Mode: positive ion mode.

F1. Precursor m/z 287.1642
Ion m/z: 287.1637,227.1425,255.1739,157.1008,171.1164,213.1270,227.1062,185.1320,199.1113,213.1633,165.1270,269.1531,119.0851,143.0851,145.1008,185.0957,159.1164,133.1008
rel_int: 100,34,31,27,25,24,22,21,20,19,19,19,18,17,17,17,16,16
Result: Ion formula C18H23O3+; adduct and structure open. (p = 0.99). Eluted at 9.5 min.
Fragment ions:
- m/z 119.0851 C9H11+
- m/z 133.1008 C10H13+
- m/z 143.0851 C11H11+
- m/z 145.1008 C11H13+
- m/z 157.1008 C12H13+
- m/z 159.1164 C12H15+
- m/z 165.1270 C11H17O+
- m/z 171.1164 C13H15+
- m/z 185.0957 C13H13O+
- m/z 185.1320 C14H17+
- m/z 199.1113 C14H15O+
- m/z 213.1270 C15H17O+
- m/z 213.1633 C16H21+
- m/z 227.1062 C15H15O2+
- m/z 227.1425 C16H19O+
- m/z 269.1531 C18H21O2+
- m/z 287.1637 precursor

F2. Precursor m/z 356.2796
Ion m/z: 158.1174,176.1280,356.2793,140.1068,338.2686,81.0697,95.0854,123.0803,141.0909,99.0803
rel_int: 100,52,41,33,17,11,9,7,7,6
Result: Ion formula C20H38NO4+; adduct and structure open. (p = 1.00). Eluted at 9.5 min.
Fragment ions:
- m/z 81.0697 C6H9+
- m/z 95.0854 C7H11+
- m/z 99.0803 C6H11O+
- m/z 123.0803 C8H11O+
- m/z 140.1068 C8H14NO+
- m/z 141.0909 C8H13O2+
- m/z 158.1174 C8H16NO2+
- m/z 176.1280 C8H18NO3+
- m/z 338.2686 C20H36NO3+
- m/z 356.2793 precursor

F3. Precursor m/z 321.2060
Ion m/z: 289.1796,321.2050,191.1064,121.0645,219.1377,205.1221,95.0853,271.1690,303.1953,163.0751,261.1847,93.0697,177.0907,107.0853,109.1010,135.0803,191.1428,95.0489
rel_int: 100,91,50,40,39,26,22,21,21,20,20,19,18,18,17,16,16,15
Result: Ion formula C19H29O4+; adduct and structure open. (p = 1.00). Eluted at 9.5 min.
Fragment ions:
- m/z 93.0697 C7H9+
- m/z 95.0489 C6H7O+
- m/z 95.0853 C7H11+
- m/z 107.0853 C8H11+
- m/z 109.1010 C8H13+
- m/z 121.0645 C8H9O+
- m/z 135.0803 C9H11O+
- m/z 163.0751 C10H11O2+
- m/z 177.0907 C11H13O2+
- m/z 191.1064 C12H15O2+
- m/z 191.1428 C13H19O+
- m/z 205.1221 C13H17O2+
- m/z 219.1377 C14H19O2+
- m/z 261.1847 C17H25O2+
- m/z 271.1690 C18H23O2+
- m/z 289.1796 C18H25O3+
- m/z 303.1953 C19H27O3+
- m/z 321.2050 precursor

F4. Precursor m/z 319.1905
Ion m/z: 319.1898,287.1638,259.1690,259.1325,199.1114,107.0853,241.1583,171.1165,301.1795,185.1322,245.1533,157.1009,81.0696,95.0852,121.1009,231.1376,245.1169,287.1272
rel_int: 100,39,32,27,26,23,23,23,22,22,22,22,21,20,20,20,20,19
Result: Ion formula C19H27O4+; adduct and structure open. (p = 1.00). Eluted at 9.5 min.
Fragment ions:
- m/z 81.0696 C6H9+
- m/z 95.0852 C7H11+
- m/z 107.0853 C8H11+
- m/z 121.1009 C9H13+
- m/z 157.1009 C12H13+
- m/z 171.1165 C13H15+
- m/z 185.1322 C14H17+
- m/z 199.1114 C14H15O+
- m/z 231.1376 C15H19O2+
- m/z 241.1583 C17H21O+
- m/z 245.1169 C15H17O3+
- m/z 245.1533 C16H21O2+
- m/z 259.1325 C16H19O3+
- m/z 259.1690 C17H23O2+
- m/z 287.1638 C18H23O3+
- m/z 301.1795 C19H25O3+
- m/z 319.1898 precursor

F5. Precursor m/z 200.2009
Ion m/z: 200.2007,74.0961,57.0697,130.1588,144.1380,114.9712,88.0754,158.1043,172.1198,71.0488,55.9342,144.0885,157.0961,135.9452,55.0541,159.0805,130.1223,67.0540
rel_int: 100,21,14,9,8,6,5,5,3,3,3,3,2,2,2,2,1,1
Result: C12H26NO+; most likely C12H25NO as [M+H]+. No structure assigned. (p = 0.99). Eluted at 9.5 min.
Candidates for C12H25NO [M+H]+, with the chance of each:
- 0.23 N,N-dibutylbutanamide, CCCCN(CCCC)C(=O)CCC
- 0.77 none of these
Fragment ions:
- m/z 55.0541 C4H7+
- m/z 57.0697 C4H9+
- m/z 67.0540 C5H7+
- m/z 71.0488 C4H7O+
- m/z 74.0961 C4H12N+
- m/z 88.0754 C4H10NO+
- m/z 130.1223 C7H16NO+
- m/z 130.1588 C8H20N+
- m/z 144.1380 C8H18NO+
- m/z 200.2007 precursor

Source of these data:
Mass spectrometer: Orbitrap Fusion Lumos
Method: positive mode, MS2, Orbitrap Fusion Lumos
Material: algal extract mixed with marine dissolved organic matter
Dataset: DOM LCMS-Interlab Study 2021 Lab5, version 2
